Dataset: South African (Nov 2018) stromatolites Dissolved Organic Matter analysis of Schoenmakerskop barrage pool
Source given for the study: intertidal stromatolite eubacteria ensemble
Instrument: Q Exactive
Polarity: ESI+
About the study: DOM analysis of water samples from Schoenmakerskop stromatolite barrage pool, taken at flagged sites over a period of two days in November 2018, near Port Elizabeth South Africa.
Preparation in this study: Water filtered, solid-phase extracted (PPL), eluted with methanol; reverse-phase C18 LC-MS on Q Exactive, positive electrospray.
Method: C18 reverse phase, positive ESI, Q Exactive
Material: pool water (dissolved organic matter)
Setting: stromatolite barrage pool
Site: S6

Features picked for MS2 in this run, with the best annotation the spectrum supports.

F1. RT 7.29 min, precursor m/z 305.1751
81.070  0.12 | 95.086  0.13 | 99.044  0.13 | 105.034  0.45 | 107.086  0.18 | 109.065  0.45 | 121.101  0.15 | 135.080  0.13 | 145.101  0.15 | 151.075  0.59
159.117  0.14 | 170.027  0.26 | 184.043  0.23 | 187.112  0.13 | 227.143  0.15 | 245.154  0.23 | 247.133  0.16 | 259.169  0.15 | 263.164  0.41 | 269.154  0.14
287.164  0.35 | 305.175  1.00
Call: The ion is C18H25O4+.
Annotated peaks: 81.070 = C6H9+ | 95.086 = C7H11+ | 99.044 = C5H7O2+ | 105.034 = C7H5O+ | 107.086 = C8H11+ | 109.065 = C7H9O+ | 145.101 = C11H13+ | 151.075 = C9H11O2+ | 159.117 = C12H15+ | 187.112 = C13H15O+ | 227.143 = C16H19O+ | 245.154 = C16H21O2+ | 247.133 = C15H19O3+ | 259.169 = C17H23O2+ | 263.164 = C16H23O3+ | 269.154 = C18H21O2+ | 287.164 = C18H23O3+ | 305.175 = C18H25O4+ precursor

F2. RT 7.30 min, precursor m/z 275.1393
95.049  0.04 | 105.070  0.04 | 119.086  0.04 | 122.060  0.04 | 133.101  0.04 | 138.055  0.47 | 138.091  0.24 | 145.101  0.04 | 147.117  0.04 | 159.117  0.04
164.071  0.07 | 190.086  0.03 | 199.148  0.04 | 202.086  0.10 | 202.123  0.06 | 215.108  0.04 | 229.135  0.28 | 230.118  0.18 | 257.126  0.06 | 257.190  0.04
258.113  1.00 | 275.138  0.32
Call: Likely formula C15H18N2O3 ([M+H]+, ion C15H19N2O3+).
Annotated peaks: 138.055 = C7H8NO2+ | 138.091 = C8H12NO+ | 159.117 = C12H15+ | 164.071 = C9H10NO2+ | 202.086 = C12H12NO2+ | 202.123 = C13H16NO+ | 230.118 = C14H16NO2+ | 258.113 = C15H16NO3+ | 275.138 = C15H19N2O3+ precursor

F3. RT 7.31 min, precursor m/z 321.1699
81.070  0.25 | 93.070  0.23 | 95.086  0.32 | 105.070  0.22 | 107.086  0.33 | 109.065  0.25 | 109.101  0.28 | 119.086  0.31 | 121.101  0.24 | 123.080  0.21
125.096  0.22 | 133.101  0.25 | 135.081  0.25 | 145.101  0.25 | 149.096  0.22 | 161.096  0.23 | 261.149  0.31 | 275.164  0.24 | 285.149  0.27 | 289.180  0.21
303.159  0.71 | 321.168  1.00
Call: The ion is C18H25O5+.
Annotated peaks: 81.070 = C6H9+ | 93.070 = C7H9+ | 95.086 = C7H11+ | 105.070 = C8H9+ | 107.086 = C8H11+ | 109.065 = C7H9O+ | 109.101 = C8H13+ | 119.086 = C9H11+ | 125.096 = C8H13O+ | 145.101 = C11H13+ | 149.096 = C10H13O+ | 161.096 = C11H13O+ | 261.149 = C16H21O3+ | 275.164 = C17H23O3+ | 285.149 = C18H21O3+ | 303.159 = C18H23O4+ | 321.168 = C18H25O5+ precursor

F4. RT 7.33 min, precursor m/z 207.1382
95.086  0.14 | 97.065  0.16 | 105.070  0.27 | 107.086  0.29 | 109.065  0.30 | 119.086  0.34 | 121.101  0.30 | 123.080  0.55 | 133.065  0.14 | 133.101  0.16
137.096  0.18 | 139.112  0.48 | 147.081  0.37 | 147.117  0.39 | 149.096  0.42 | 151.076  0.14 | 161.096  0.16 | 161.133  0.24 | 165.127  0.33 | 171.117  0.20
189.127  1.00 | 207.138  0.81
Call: The ion is C13H19O2+.
Annotated peaks: 95.086 = C7H11+ | 97.065 = C6H9O+ | 105.070 = C8H9+ | 107.086 = C8H11+ | 109.065 = C7H9O+ | 119.086 = C9H11+ | 133.065 = C9H9O+ | 137.096 = C9H13O+ | 139.112 = C9H15O+ | 147.081 = C10H11O+ | 147.117 = C11H15+ | 149.096 = C10H13O+ | 151.076 = C9H11O2+ | 161.096 = C11H13O+ | 161.133 = C12H17+ | 165.127 = C11H17O+ | 171.117 = C13H15+ | 189.127 = C13H17O+ | 207.138 = C13H19O2+ precursor

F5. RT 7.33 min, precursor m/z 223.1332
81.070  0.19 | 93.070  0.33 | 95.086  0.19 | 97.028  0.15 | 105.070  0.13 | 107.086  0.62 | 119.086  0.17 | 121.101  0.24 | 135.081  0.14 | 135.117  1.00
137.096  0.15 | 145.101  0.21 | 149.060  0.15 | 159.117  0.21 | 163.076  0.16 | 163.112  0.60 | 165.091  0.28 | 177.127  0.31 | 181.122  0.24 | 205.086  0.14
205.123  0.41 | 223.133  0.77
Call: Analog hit: 2-(6-hydroxy-6-methyloctyl)-2H-furan-5-one | CCC(C)(O)CCCCCC1C=CC(=O)O1 | [M+H-H2O]+ | delta +13.9793 | +O -H2. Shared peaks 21, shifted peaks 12. That gives C13H19O3+. The scaffold is a hypothesis.
Annotated peaks: 81.070 = C6H9+ | 93.070 = C7H9+ | 95.086 = C7H11+ | 97.028 = C5H5O2+ | 105.070 = C8H9+ | 107.086 = C8H11+ | 119.086 = C9H11+ | 135.117 = C10H15+ | 137.096 = C9H13O+ | 145.101 = C11H13+ | 149.060 = C9H9O2+ | 163.076 = C10H11O2+ | 163.112 = C11H15O+ | 177.127 = C12H17O+ | 205.123 = C13H17O2+ | 223.133 = C13H19O3+ precursor

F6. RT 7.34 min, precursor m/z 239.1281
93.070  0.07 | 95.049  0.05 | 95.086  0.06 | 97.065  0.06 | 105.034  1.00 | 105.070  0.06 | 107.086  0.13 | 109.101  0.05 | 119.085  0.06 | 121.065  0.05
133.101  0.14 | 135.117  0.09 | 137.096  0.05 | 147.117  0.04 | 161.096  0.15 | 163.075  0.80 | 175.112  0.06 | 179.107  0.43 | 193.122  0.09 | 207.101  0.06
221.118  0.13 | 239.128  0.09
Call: Likely formula C13H18O4 ([M+H]+, ion C13H19O4+).
Annotated peaks: 93.070 = C7H9+ | 95.049 = C6H7O+ | 95.086 = C7H11+ | 97.065 = C6H9O+ | 105.034 = C7H5O+ | 105.070 = C8H9+ | 107.086 = C8H11+ | 109.101 = C8H13+ | 119.085 = C9H11+ | 121.065 = C8H9O+ | 135.117 = C10H15+ | 137.096 = C9H13O+ | 147.117 = C11H15+ | 161.096 = C11H13O+ | 163.075 = C10H11O2+ | 175.112 = C12H15O+ | 179.107 = C11H15O2+ | 193.122 = C12H17O2+ | 207.101 = C12H15O3+ | 221.118 = C13H17O3+ | 239.128 = C13H19O4+ precursor

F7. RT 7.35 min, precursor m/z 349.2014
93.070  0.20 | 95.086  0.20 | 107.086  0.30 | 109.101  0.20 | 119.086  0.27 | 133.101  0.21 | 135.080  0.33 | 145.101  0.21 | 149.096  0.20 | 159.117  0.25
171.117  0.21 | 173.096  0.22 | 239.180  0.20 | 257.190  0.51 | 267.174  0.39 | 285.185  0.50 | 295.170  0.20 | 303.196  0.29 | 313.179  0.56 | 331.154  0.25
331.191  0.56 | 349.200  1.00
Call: Likely formula C20H28O5 ([M+H]+, ion C20H29O5+).
Annotated peaks: 93.070 = C7H9+ | 95.086 = C7H11+ | 107.086 = C8H11+ | 109.101 = C8H13+ | 119.086 = C9H11+ | 145.101 = C11H13+ | 149.096 = C10H13O+ | 159.117 = C12H15+ | 171.117 = C13H15+ | 173.096 = C12H13O+ | 239.180 = C18H23+ | 257.190 = C18H25O+ | 267.174 = C19H23O+ | 285.185 = C19H25O2+ | 295.170 = C20H23O2+ | 303.196 = C19H27O3+ | 313.179 = C20H25O3+ | 331.191 = C20H27O4+ | 349.200 = C20H29O5+ precursor

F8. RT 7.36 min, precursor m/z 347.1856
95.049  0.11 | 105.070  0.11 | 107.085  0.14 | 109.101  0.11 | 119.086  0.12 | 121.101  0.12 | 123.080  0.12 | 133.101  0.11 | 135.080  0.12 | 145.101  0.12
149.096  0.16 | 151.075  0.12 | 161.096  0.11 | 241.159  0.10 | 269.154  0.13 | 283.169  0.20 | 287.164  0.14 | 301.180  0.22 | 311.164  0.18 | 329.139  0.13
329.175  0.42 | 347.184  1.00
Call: The ion is C20H27O5+.
Annotated peaks: 95.049 = C6H7O+ | 105.070 = C8H9+ | 107.085 = C8H11+ | 109.101 = C8H13+ | 119.086 = C9H11+ | 145.101 = C11H13+ | 149.096 = C10H13O+ | 151.075 = C9H11O2+ | 161.096 = C11H13O+ | 241.159 = C17H21O+ | 269.154 = C18H21O2+ | 283.169 = C19H23O2+ | 287.164 = C18H23O3+ | 301.180 = C19H25O3+ | 311.164 = C20H23O3+ | 329.175 = C20H25O4+ | 347.184 = C20H27O5+ precursor

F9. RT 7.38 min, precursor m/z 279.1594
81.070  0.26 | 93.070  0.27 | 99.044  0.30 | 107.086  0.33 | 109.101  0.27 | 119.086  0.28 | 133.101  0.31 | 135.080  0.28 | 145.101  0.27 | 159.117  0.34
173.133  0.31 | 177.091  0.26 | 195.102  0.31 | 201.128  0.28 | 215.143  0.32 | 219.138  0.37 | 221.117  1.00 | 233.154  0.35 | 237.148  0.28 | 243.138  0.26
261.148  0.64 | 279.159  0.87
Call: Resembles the [M+H-H2O]+ spectrum of artemisinin (CC1CCC2C(C)C(=O)OC3OC4(C)CCC1C32OO4, m/z 265.1434); the precursor differs by +CH2. 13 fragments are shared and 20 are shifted. Ion formula C16H23O4+. The link is tentative.
Annotated peaks: 81.070 = C6H9+ | 93.070 = C7H9+ | 107.086 = C8H11+ | 109.101 = C8H13+ | 119.086 = C9H11+ | 145.101 = C11H13+ | 159.117 = C12H15+ | 173.133 = C13H17+ | 177.091 = C11H13O2+ | 201.128 = C14H17O+ | 215.143 = C15H19O+ | 219.138 = C14H19O2+ | 221.117 = C13H17O3+ | 233.154 = C15H21O2+ | 237.148 = C14H21O3+ | 243.138 = C16H19O2+ | 261.148 = C16H21O3+ | 279.159 = C16H23O4+ precursor

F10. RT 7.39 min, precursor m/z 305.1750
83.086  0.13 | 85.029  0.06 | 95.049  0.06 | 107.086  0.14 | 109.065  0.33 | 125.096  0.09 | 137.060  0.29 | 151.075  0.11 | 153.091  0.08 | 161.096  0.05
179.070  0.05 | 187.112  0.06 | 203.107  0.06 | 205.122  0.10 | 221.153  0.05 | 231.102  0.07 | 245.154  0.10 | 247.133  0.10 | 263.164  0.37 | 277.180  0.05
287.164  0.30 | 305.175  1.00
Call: The ion is C18H25O4+.
Annotated peaks: 83.086 = C6H11+ | 85.029 = C4H5O2+ | 95.049 = C6H7O+ | 107.086 = C8H11+ | 109.065 = C7H9O+ | 125.096 = C8H13O+ | 137.060 = C8H9O2+ | 151.075 = C9H11O2+ | 153.091 = C9H13O2+ | 161.096 = C11H13O+ | 179.070 = C10H11O3+ | 187.112 = C13H15O+ | 203.107 = C13H15O2+ | 205.122 = C13H17O2+ | 221.153 = C14H21O2+ | 231.102 = C14H15O3+ | 245.154 = C16H21O2+ | 247.133 = C15H19O3+ | 263.164 = C16H23O3+ | 277.180 = C17H25O3+ | 287.164 = C18H23O3+ | 305.175 = C18H25O4+ precursor

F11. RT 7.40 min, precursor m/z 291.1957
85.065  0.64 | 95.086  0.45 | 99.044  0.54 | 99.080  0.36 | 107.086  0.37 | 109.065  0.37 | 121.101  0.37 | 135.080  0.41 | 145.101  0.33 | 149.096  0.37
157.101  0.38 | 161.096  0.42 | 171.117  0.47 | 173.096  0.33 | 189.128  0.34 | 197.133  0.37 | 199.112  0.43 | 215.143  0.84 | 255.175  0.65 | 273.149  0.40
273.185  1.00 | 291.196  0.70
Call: The ion is C18H27O3+.
Annotated peaks: 85.065 = C5H9O+ | 95.086 = C7H11+ | 99.044 = C5H7O2+ | 99.080 = C6H11O+ | 107.086 = C8H11+ | 109.065 = C7H9O+ | 145.101 = C11H13+ | 149.096 = C10H13O+ | 157.101 = C12H13+ | 161.096 = C11H13O+ | 171.117 = C13H15+ | 173.096 = C12H13O+ | 189.128 = C13H17O+ | 197.133 = C15H17+ | 215.143 = C15H19O+ | 255.175 = C18H23O+ | 273.185 = C18H25O2+ | 291.196 = C18H27O3+ precursor

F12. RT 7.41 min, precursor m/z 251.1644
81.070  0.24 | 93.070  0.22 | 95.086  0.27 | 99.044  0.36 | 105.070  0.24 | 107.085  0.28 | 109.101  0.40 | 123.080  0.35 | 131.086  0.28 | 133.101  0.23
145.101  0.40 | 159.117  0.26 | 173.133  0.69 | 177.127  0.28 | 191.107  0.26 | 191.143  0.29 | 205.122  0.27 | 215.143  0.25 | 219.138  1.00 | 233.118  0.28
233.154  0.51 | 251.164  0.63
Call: Likely formula C15H22O3 ([M+H]+, ion C15H23O3+).
Annotated peaks: 81.070 = C6H9+ | 93.070 = C7H9+ | 95.086 = C7H11+ | 99.044 = C5H7O2+ | 105.070 = C8H9+ | 107.085 = C8H11+ | 109.101 = C8H13+ | 131.086 = C10H11+ | 145.101 = C11H13+ | 159.117 = C12H15+ | 173.133 = C13H17+ | 177.127 = C12H17O+ | 191.107 = C12H15O2+ | 191.143 = C13H19O+ | 205.122 = C13H17O2+ | 215.143 = C15H19O+ | 219.138 = C14H19O2+ | 233.154 = C15H21O2+ | 251.164 = C15H23O3+ precursor

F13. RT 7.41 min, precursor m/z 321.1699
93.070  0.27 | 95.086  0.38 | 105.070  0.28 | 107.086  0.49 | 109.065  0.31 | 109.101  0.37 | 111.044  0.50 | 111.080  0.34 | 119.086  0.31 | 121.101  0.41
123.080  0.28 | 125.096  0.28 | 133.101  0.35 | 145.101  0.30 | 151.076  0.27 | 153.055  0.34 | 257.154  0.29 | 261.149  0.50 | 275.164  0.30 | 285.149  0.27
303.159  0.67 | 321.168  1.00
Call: Likely formula C18H24O5 ([M+H]+, ion C18H25O5+).
Annotated peaks: 93.070 = C7H9+ | 95.086 = C7H11+ | 105.070 = C8H9+ | 107.086 = C8H11+ | 109.065 = C7H9O+ | 109.101 = C8H13+ | 111.044 = C6H7O2+ | 111.080 = C7H11O+ | 119.086 = C9H11+ | 125.096 = C8H13O+ | 145.101 = C11H13+ | 151.076 = C9H11O2+ | 153.055 = C8H9O3+ | 257.154 = C17H21O2+ | 261.149 = C16H21O3+ | 275.164 = C17H23O3+ | 285.149 = C18H21O3+ | 303.159 = C18H23O4+ | 321.168 = C18H25O5+ precursor

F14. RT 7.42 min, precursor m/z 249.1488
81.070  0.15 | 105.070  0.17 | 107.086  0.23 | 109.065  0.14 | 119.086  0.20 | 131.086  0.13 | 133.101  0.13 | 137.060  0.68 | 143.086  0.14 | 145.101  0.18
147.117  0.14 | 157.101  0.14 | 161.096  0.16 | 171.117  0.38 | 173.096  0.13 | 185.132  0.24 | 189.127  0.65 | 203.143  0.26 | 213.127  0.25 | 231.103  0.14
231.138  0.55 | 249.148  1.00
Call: The ion is C15H21O3+.
Annotated peaks: 81.070 = C6H9+ | 105.070 = C8H9+ | 107.086 = C8H11+ | 109.065 = C7H9O+ | 119.086 = C9H11+ | 131.086 = C10H11+ | 137.060 = C8H9O2+ | 143.086 = C11H11+ | 145.101 = C11H13+ | 147.117 = C11H15+ | 157.101 = C12H13+ | 161.096 = C11H13O+ | 171.117 = C13H15+ | 173.096 = C12H13O+ | 185.132 = C14H17+ | 189.127 = C13H17O+ | 203.143 = C14H19O+ | 213.127 = C15H17O+ | 231.138 = C15H19O2+ | 249.148 = C15H21O3+ precursor

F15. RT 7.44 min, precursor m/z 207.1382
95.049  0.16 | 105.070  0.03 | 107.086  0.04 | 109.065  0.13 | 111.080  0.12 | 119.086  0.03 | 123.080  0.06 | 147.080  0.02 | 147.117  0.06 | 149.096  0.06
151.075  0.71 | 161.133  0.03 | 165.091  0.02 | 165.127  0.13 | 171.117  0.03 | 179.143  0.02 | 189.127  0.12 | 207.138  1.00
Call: The ion is C13H19O2+.
Annotated peaks: 95.049 = C6H7O+ | 107.086 = C8H11+ | 109.065 = C7H9O+ | 111.080 = C7H11O+ | 119.086 = C9H11+ | 147.117 = C11H15+ | 149.096 = C10H13O+ | 151.075 = C9H11O2+ | 165.127 = C11H17O+ | 189.127 = C13H17O+ | 207.138 = C13H19O2+ precursor

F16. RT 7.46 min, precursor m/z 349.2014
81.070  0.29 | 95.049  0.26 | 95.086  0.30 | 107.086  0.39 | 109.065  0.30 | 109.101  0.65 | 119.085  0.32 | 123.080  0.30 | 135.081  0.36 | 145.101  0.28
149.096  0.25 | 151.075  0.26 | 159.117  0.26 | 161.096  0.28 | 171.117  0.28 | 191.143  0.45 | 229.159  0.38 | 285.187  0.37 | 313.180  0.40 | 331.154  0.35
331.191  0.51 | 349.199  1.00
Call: The ion is C20H29O5+.
Annotated peaks: 81.070 = C6H9+ | 95.049 = C6H7O+ | 95.086 = C7H11+ | 107.086 = C8H11+ | 109.065 = C7H9O+ | 109.101 = C8H13+ | 119.085 = C9H11+ | 145.101 = C11H13+ | 149.096 = C10H13O+ | 151.075 = C9H11O2+ | 159.117 = C12H15+ | 161.096 = C11H13O+ | 171.117 = C13H15+ | 191.143 = C13H19O+ | 229.159 = C16H21O+ | 313.180 = C20H25O3+ | 331.191 = C20H27O4+ | 349.199 = C20H29O5+ precursor

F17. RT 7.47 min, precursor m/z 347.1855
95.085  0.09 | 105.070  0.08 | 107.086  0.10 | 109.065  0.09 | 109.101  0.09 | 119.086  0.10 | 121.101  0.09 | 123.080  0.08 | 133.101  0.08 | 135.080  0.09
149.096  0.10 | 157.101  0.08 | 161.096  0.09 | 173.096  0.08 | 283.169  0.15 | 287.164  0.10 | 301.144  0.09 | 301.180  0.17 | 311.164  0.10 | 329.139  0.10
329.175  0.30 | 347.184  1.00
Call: The ion is C20H27O5+.
Annotated peaks: 95.085 = C7H11+ | 105.070 = C8H9+ | 107.086 = C8H11+ | 109.065 = C7H9O+ | 109.101 = C8H13+ | 119.086 = C9H11+ | 149.096 = C10H13O+ | 157.101 = C12H13+ | 161.096 = C11H13O+ | 173.096 = C12H13O+ | 283.169 = C19H23O2+ | 287.164 = C18H23O3+ | 301.144 = C18H21O4+ | 301.180 = C19H25O3+ | 311.164 = C20H23O3+ | 329.175 = C20H25O4+ | 347.184 = C20H27O5+ precursor

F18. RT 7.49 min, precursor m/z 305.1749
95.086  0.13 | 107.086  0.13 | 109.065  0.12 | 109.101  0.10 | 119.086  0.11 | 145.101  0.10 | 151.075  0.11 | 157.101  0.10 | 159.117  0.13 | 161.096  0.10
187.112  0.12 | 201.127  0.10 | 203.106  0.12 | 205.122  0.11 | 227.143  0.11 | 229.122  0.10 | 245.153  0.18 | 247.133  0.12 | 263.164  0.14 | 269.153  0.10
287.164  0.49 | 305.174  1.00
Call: The ion is C18H25O4+.
Annotated peaks: 95.086 = C7H11+ | 107.086 = C8H11+ | 109.065 = C7H9O+ | 109.101 = C8H13+ | 119.086 = C9H11+ | 145.101 = C11H13+ | 151.075 = C9H11O2+ | 157.101 = C12H13+ | 159.117 = C12H15+ | 161.096 = C11H13O+ | 187.112 = C13H15O+ | 201.127 = C14H17O+ | 203.106 = C13H15O2+ | 205.122 = C13H17O2+ | 227.143 = C16H19O+ | 229.122 = C15H17O2+ | 245.153 = C16H21O2+ | 247.133 = C15H19O3+ | 263.164 = C16H23O3+ | 269.153 = C18H21O2+ | 287.164 = C18H23O3+ | 305.174 = C18H25O4+ precursor

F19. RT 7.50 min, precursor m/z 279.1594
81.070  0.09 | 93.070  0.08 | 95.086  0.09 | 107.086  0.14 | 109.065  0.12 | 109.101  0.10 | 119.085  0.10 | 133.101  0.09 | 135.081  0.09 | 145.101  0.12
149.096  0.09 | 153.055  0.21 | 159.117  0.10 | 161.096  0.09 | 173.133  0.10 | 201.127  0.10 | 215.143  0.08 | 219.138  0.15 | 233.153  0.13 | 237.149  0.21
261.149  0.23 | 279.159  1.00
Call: Likely formula C16H22O4 ([M+H]+, ion C16H23O4+).
Annotated peaks: 81.070 = C6H9+ | 93.070 = C7H9+ | 95.086 = C7H11+ | 107.086 = C8H11+ | 109.065 = C7H9O+ | 109.101 = C8H13+ | 119.085 = C9H11+ | 145.101 = C11H13+ | 149.096 = C10H13O+ | 153.055 = C8H9O3+ | 159.117 = C12H15+ | 161.096 = C11H13O+ | 173.133 = C13H17+ | 201.127 = C14H17O+ | 215.143 = C15H19O+ | 219.138 = C14H19O2+ | 233.153 = C15H21O2+ | 237.149 = C14H21O3+ | 261.149 = C16H21O3+ | 279.159 = C16H23O4+ precursor

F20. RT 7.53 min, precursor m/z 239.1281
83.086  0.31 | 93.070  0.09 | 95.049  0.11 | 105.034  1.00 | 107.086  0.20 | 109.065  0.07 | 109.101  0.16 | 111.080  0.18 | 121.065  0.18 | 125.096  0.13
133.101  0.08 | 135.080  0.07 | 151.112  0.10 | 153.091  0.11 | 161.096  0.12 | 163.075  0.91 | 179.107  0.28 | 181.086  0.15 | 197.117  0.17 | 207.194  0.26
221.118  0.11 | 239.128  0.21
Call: Likely formula C13H18O4 ([M+H]+, ion C13H19O4+). Likely class: Benzene and substituted derivatives.
Annotated peaks: 83.086 = C6H11+ | 93.070 = C7H9+ | 95.049 = C6H7O+ | 105.034 = C7H5O+ | 107.086 = C8H11+ | 109.065 = C7H9O+ | 109.101 = C8H13+ | 111.080 = C7H11O+ | 121.065 = C8H9O+ | 125.096 = C8H13O+ | 151.112 = C10H15O+ | 153.091 = C9H13O2+ | 161.096 = C11H13O+ | 163.075 = C10H11O2+ | 179.107 = C11H15O2+ | 181.086 = C10H13O3+ | 197.117 = C11H17O3+ | 221.118 = C13H17O3+ | 239.128 = C13H19O4+ precursor

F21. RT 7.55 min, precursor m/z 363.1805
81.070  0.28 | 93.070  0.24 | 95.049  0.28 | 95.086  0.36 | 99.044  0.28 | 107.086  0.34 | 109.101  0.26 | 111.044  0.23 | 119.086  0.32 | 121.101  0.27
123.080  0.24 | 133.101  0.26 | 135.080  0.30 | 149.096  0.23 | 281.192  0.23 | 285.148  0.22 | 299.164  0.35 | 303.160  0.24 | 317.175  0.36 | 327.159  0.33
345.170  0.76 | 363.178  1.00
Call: The ion is C20H27O6+.
Annotated peaks: 81.070 = C6H9+ | 93.070 = C7H9+ | 95.049 = C6H7O+ | 95.086 = C7H11+ | 99.044 = C5H7O2+ | 107.086 = C8H11+ | 109.101 = C8H13+ | 111.044 = C6H7O2+ | 119.086 = C9H11+ | 149.096 = C10H13O+ | 285.148 = C18H21O3+ | 299.164 = C19H23O3+ | 303.160 = C18H23O4+ | 317.175 = C19H25O4+ | 327.159 = C20H23O4+ | 345.170 = C20H25O5+ | 363.178 = C20H27O6+ precursor

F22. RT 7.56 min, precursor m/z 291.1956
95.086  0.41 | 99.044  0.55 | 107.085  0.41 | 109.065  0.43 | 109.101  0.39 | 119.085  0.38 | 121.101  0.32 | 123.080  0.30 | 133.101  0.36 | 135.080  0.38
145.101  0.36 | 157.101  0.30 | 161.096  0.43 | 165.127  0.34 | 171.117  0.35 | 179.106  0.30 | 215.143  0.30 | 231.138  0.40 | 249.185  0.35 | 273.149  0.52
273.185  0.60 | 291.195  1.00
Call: The ion is C18H27O3+.
Annotated peaks: 95.086 = C7H11+ | 99.044 = C5H7O2+ | 107.085 = C8H11+ | 109.065 = C7H9O+ | 109.101 = C8H13+ | 119.085 = C9H11+ | 145.101 = C11H13+ | 157.101 = C12H13+ | 161.096 = C11H13O+ | 165.127 = C11H17O+ | 171.117 = C13H15+ | 179.106 = C11H15O2+ | 215.143 = C15H19O+ | 231.138 = C15H19O2+ | 249.185 = C16H25O2+ | 273.185 = C18H25O2+ | 291.195 = C18H27O3+ precursor

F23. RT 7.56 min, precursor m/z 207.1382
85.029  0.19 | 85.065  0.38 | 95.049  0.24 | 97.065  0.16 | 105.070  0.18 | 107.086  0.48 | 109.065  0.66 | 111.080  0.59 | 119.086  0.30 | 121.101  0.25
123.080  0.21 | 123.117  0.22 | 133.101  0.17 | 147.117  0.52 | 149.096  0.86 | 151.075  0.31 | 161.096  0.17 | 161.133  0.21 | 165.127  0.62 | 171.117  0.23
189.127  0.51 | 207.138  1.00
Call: The ion is C13H19O2+.
Annotated peaks: 85.029 = C4H5O2+ | 85.065 = C5H9O+ | 95.049 = C6H7O+ | 97.065 = C6H9O+ | 105.070 = C8H9+ | 107.086 = C8H11+ | 109.065 = C7H9O+ | 111.080 = C7H11O+ | 119.086 = C9H11+ | 123.117 = C9H15+ | 147.117 = C11H15+ | 149.096 = C10H13O+ | 151.075 = C9H11O2+ | 161.096 = C11H13O+ | 161.133 = C12H17+ | 165.127 = C11H17O+ | 171.117 = C13H15+ | 189.127 = C13H17O+ | 207.138 = C13H19O2+ precursor

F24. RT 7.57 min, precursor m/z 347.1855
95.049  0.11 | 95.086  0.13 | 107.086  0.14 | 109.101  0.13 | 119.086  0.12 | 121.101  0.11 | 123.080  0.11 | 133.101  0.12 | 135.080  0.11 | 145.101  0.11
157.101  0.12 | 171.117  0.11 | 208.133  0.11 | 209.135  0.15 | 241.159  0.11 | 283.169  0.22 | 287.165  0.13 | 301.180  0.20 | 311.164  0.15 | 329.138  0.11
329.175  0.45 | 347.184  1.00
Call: The ion is C20H27O5+.
Annotated peaks: 95.049 = C6H7O+ | 95.086 = C7H11+ | 107.086 = C8H11+ | 109.101 = C8H13+ | 119.086 = C9H11+ | 145.101 = C11H13+ | 157.101 = C12H13+ | 171.117 = C13H15+ | 241.159 = C17H21O+ | 283.169 = C19H23O2+ | 287.165 = C18H23O3+ | 301.180 = C19H25O3+ | 311.164 = C20H23O3+ | 329.175 = C20H25O4+ | 347.184 = C20H27O5+ precursor

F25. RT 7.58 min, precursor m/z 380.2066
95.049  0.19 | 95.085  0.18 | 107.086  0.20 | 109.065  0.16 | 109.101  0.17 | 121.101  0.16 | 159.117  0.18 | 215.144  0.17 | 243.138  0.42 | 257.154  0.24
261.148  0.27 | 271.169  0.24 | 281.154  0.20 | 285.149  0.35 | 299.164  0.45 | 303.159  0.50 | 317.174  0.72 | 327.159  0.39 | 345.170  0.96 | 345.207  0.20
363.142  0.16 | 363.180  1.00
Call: Likely formula C20H26O6 ([M+NH4]+, ion C20H30NO6+).
Annotated peaks: 95.049 = C6H7O+ | 95.085 = C7H11+ | 107.086 = C8H11+ | 109.065 = C7H9O+ | 109.101 = C8H13+ | 159.117 = C12H15+ | 215.144 = C15H19O+ | 243.138 = C16H19O2+ | 257.154 = C17H21O2+ | 261.148 = C16H21O3+ | 271.169 = C18H23O2+ | 281.154 = C19H21O2+ | 285.149 = C18H21O3+ | 299.164 = C19H23O3+ | 303.159 = C18H23O4+ | 317.174 = C19H25O4+ | 327.159 = C20H23O4+ | 345.170 = C20H25O5+ | 363.180 = C20H27O6+
